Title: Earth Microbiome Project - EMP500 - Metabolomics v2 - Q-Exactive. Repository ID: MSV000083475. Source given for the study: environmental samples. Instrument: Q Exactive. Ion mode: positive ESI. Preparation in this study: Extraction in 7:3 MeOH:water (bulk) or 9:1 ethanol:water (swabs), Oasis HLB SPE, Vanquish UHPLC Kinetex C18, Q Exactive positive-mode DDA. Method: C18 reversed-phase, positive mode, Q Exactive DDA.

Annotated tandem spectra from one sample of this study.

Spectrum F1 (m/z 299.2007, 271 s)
strong (>30%): 171.1170 [C13H15+] 299.2001 [precursor]
medium (5-30%): 69.0700 [C5H9+] 95.0854 [C7H11+] 105.0696 [C8H9+] 107.0855 [C8H11+] 109.0651 [C7H9O+] 119.0854 [C9H11+] 121.1011 [C9H13+] 145.1012 [C11H13+] 157.1013 [C12H13+] 159.1163 [C12H15+] 169.1006 [C13H13+] 189.1271 [C13H17O+] 197.1323 [C15H17+] 239.1793 [C18H23+] 253.1954 [C19H25+] 281.1905 [C20H25O+]
What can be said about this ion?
The ion is C20H27O2+.

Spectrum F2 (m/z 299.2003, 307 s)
strong (>30%): 119.0855 [C9H11+] 145.1010 [C11H13+] 171.1167 [C13H15+] 189.1272 [C13H17O+] 299.2005 [precursor]
medium (5-30%): 69.0702 [C5H9+] 81.0700 [C6H9+] 109.0649 [C7H9O+] 157.1009 [C12H13+] 159.1168 [C12H15+] 173.0959 [C12H13O+] 173.1320 [C13H17+] 183.1170 [C14H15+] 185.1324 [C14H17+] 197.1323 [C15H17+] 211.1485 [C16H19+] 253.1951 [C19H25+] 271.2052 [C19H27O+]
What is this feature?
The ion is C20H27O2+.

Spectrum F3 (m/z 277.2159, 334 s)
strong (>30%): 133.0647 [C9H9O+] 277.2155 [precursor]
medium (5-30%): 79.0544 [C6H7+] 81.0337 [C5H5O+] 81.0700 [C6H9+] 93.0699 [C7H9+] 95.0855 [C7H11+] 99.0441 [C5H7O2+] 105.0696 [C8H9+] 107.0855 [C8H11+] 109.0284 [C6H5O2+] 119.0856 [C9H11+] 121.1013 [C9H13+] 127.0389 133.1011 [C10H13+] 135.1167 [C10H15+] 147.1165 [C11H15+] 149.1324 [C11H17+]
What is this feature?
The ion is C18H29O2+.

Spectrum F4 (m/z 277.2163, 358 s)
strong (>30%): 93.0699 [C7H9+] 107.0855 [C8H11+] 121.1011 [C9H13+] 135.1167 [C10H15+] 277.2161 [precursor]
medium (5-30%): 67.0546 [C5H7+] 79.0544 [C6H7+] 81.0700 [C6H9+] 95.0855 [C7H11+] 119.0855 [C9H11+] 133.1012 [C10H13+] 147.1167 [C11H15+] 149.1325 [C11H17+] 171.1167 207.1379 [C13H19O2+] 217.1950 [C16H25+] 241.1950 [C18H25+] 259.2056 [C18H27O+]
Identity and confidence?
The ion is C18H29O2+.

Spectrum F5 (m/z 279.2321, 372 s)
strong (>30%): 67.0546 [C5H7+] 81.0700 [C6H9+] 95.0855 [C7H11+] 109.1012 [C8H13+] 279.2317 [precursor]
medium (5-30%): 69.0702 [C5H9+] 79.0544 [C6H7+] 83.0856 [C6H11+] 93.0699 [C7H9+] 107.0854 [C8H11+] 121.1012 [C9H13+] 123.1166 [C9H15+] 131.0853 [C10H11+] 135.0806 [C9H11O+] 135.1167 [C10H15+] 137.1324 [C10H17+] 159.1170 173.1326
What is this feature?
The ion is C18H31O2+.

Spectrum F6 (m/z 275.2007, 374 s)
strong (>30%): 105.0698 [C8H9+] 133.1011 [C10H13+] 275.2005 [precursor]
medium (5-30%): 55.0548 [C4H7+] 67.0546 [C5H7+] 79.0546 [C6H7+] 81.0700 [C6H9+] 91.0542 [C7H7+] 93.0699 [C7H9+] 95.0856 [C7H11+] 107.0855 [C8H11+] 119.0855 [C9H11+] 131.0853 [C10H11+] 145.1012 [C11H13+] 147.1167 [C11H15+] 149.0965 [C10H13O+] 159.1163 [C12H15+] 257.1894 [C18H25O+]
Identity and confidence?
The ion is C18H27O2+.

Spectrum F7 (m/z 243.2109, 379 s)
strong (>30%): 243.2108 [precursor]
medium (5-30%): 67.0545 [C5H7+] 81.0701 [C6H9+] 93.0699 [C7H9+] 105.0702 [C8H9+] 117.0696 [C9H9+] 121.1013 [C9H13+] 131.0857 [C10H11+] 133.1011 [C10H13+] 145.1013 [C11H13+] 147.1170 [C11H15+] 159.1174 [C12H15+] 161.1328 [C12H17+] 173.1324 [C13H17+] 187.1484 [C14H19+]
weak (<5%): 119.0856 [C9H11+] 135.1168 [C10H15+] 201.1634 [C15H21+]
What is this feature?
The ion is C18H27+.
Chance of each structure for C18H28O [M+H-H2O]+: 0.04 CCC=CCC=CCC=CC=CC(O)CC=CCC (in silico); 0.03 CCC=CCC=CC=CC(O)CC=CCC=CCC (in silico); 0.03 CCC=CCC=CCC=CCC=CC=CC(O)CC (in silico); 0.90 not listed

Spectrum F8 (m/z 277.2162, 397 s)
strong (>30%): 93.0698 [C7H9+] 277.2161 [precursor]
medium (5-30%): 67.0545 [C5H7+] 69.0702 [C5H9+] 79.0544 [C6H7+] 81.0336 [C5H5O+] 81.0700 [C6H9+] 91.0542 [C7H7+] 95.0491 [C6H7O+] 95.0854 [C7H11+] 105.0698 [C8H9+] 107.0854 [C8H11+] 109.1011 [C8H13+] 121.1011 [C9H13+] 133.1010 [C10H13+] 135.1167 [C10H15+] 147.1167 [C11H15+] 151.1116 [C10H15O+]
Identity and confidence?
The ion is C18H29O2+.
